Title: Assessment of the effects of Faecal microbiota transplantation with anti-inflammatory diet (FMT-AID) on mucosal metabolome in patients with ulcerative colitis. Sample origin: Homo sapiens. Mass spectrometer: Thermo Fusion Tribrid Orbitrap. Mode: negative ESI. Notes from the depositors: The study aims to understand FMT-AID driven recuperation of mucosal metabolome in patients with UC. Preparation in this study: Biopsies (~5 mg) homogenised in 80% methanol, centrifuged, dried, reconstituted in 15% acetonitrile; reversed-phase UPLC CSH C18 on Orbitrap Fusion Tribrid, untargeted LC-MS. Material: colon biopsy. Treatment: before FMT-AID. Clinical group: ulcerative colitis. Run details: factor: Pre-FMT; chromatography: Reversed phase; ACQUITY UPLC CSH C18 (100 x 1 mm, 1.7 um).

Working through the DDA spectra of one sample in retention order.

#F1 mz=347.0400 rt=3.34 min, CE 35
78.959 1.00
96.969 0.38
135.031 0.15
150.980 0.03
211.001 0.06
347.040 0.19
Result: C10H13N4O8P, seen as [M-H]-. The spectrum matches Inosine-5'-monophosphate, O=c1[nH]cnc2c1ncn2C1OC(COP(=O)(O)O)C(O)C1O (MSI level 2).
Annotated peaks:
- 347.040 = precursor
- 150.980 = C3H4O5P-
- 135.031 = C5H3N4O-
- 96.969 = H2O4P- dihydrogen phosphate
- 78.959 = O3P- metaphosphate

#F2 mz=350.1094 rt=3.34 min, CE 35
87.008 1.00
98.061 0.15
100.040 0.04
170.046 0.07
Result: Ion C13H20NO10-, likely [M-H]- of C13H21NO10; structure open.
Chance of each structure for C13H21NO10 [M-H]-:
- 47% N-Acetyl-9-O-acetylneuraminic acid, CC(=O)NC1C(O)CC(O)(C(=O)O)OC1C(O)C(O)COC(C)=O
- 10% 7-O-Acetyl-N-acetylneuraminic acid, CC(=O)NC1C(O)CC(O)(C(=O)O)OC1C(OC(C)=O)C(O)CO
- 5% CC(=O)NC(C(O)CC(=O)C(=O)O)C(O)C(O)C(O)COC(C)=O
- 4% CC(=O)NC1C(O)CC(O)(C(=O)O)OC1C(O)C(CO)OC(C)=O
- 3% CC(=O)NC1C(OC(C)=O)CC(O)(C(=O)O)OC1C(O)C(O)CO
- 31% not listed
Annotated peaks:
- 170.046 = C7H8NO4-
- 100.040 = C4H6NO2-
- 98.061 = C5H8NO-
- 87.008 = C3H3O3-

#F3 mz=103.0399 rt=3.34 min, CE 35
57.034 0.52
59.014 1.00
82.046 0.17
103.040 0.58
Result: The ion is C4H7O3-.
Annotated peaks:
- 103.040 = precursor
- 59.014 = C2H3O2- loss of C2H4O
- 57.034 = C3H5O- loss of CH2O2

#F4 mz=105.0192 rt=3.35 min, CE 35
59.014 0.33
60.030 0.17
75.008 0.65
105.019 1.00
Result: The ion is C3H5O4-.
Annotated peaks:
- 105.019 = precursor
- 75.008 = C2H3O3- loss of CH2O
- 59.014 = C2H3O2- loss of CH2O2

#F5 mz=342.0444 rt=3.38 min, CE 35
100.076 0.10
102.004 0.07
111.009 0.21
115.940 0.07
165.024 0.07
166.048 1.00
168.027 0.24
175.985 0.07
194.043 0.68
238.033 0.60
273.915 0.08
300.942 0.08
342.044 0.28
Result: Ion C11H13NNaO10-, likely [M+Na-2H]- of C11H15NO10; structure open. Another ion of the same compound would help confirm this.
Annotated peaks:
- 342.044 = precursor
- 238.033 = C8H9NNaO6-
- 194.043 = C7H9NNaO4-
- 168.027 = C5H7NNaO4-
- 166.048 = C6H9NNaO3-
- 111.009 = C5H3O3-
- 100.076 = C5H10NO-

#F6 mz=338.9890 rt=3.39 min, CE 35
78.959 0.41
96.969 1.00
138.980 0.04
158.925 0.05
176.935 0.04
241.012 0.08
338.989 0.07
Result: Ion C6H13O12P2-, likely [M-H]- of C6H14O12P2; structure open.
Chance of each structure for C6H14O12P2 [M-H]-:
- 30% Fosfructose, O=P(O)(O)OCC1OC(O)(COP(=O)(O)O)C(O)C1O
- 14% 1,6-di-O-phosphono-fructose, O=C(COP(=O)(O)O)C(O)C(O)C(O)COP(=O)(O)O
- 13% Fructose 2,6-bisphosphate, O=P(O)(O)OCC1OC(CO)(OP(=O)(O)O)C(O)C1O
- 43% not listed
Annotated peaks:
- 338.989 = precursor
- 241.012 = C6H10O8P- loss of H3PO4
- 138.980 = C2H4O5P-
- 96.969 = H2O4P-
- 78.959 = O3P-

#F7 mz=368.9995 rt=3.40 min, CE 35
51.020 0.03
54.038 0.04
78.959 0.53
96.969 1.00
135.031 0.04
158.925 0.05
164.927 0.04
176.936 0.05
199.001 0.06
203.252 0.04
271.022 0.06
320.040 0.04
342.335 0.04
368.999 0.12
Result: Ion C7H15O13P2-, likely [M-H]- of C7H16O13P2; structure open.
Chance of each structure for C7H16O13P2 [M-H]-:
- 15% sedoheptulose 1,7-bisphosphate, O=C(COP(=O)(O)O)C(O)C(O)C(O)C(O)COP(=O)(O)O
- 9% O=P(O)(O)OCC1OC(O)(COP(=O)(O)O)C(O)C(O)C1O (in silico)
- 6% O=C(CO)C(O)C(O)C(O)C(O)COP(=O)(O)OP(=O)(O)O
- 4% glycero-manno-heptose 1,7-bisphosphate, O=P(O)(O)OCC(O)C1OC(OP(=O)(O)O)C(O)C(O)C1O
- 66% not listed
Annotated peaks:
- 368.999 = precursor
- 271.022 = C7H12O9P- loss of H3PO4
- 199.001 = C4H8O7P-
- 96.969 = H2O4P-
- 78.959 = O3P-

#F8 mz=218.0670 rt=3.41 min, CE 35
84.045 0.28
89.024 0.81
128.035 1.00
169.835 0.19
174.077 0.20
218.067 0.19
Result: The ion is C8H12NO6-. Likely class: Carboxylic acids and derivatives.
Annotated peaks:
- 218.067 = precursor
- 174.077 = C7H12NO4- loss of CO2
- 128.035 = C5H6NO3- loss of C3H6O3
- 89.024 = C3H5O3-
- 84.045 = C4H6NO-

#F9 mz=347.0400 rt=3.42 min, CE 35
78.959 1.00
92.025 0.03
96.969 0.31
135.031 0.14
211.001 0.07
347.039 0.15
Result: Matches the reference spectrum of Inosine-5'-monophosphate. Formula C10H13N4O8P, ion [M-H]-, structure O=c1[nH]cnc2c1ncn2C1OC(COP(=O)(O)O)C(O)C1O.
Annotated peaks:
- 347.039 = precursor
- 211.001 = C5H8O7P-
- 135.031 = C5H3N4O-
- 96.969 = H2O4P- dihydrogen phosphate
- 92.025 = C4H2N3-
- 78.959 = O3P- metaphosphate

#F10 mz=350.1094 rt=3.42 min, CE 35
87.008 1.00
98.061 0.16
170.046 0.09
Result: Ion C13H20NO10-, likely [M-H]- of C13H21NO10; structure open.
Chance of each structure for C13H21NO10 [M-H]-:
- 47% N-Acetyl-9-O-acetylneuraminic acid, CC(=O)NC1C(O)CC(O)(C(=O)O)OC1C(O)C(O)COC(C)=O
- 10% 7-O-Acetyl-N-acetylneuraminic acid, CC(=O)NC1C(O)CC(O)(C(=O)O)OC1C(OC(C)=O)C(O)CO
- 5% CC(=O)NC(C(O)CC(=O)C(=O)O)C(O)C(O)C(O)COC(C)=O
- 4% CC(=O)NC1C(O)CC(O)(C(=O)O)OC1C(O)C(CO)OC(C)=O
- 3% CC(=O)NC1C(OC(C)=O)CC(O)(C(=O)O)OC1C(O)C(O)CO
- 31% not listed
Annotated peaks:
- 170.046 = C7H8NO4-
- 98.061 = C5H8NO-
- 87.008 = C3H3O3-

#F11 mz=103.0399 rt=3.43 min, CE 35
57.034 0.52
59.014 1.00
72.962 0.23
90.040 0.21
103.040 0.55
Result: The ion is C4H7O3-.
Annotated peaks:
- 103.040 = precursor
- 59.014 = C2H3O2- loss of C2H4O
- 57.034 = C3H5O- loss of CH2O2

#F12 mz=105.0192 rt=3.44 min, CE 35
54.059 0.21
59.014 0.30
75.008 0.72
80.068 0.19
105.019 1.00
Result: The ion is C3H5O4-.
Annotated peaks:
- 105.019 = precursor
- 75.008 = C2H3O3- loss of CH2O
- 59.014 = C2H3O2- loss of CH2O2
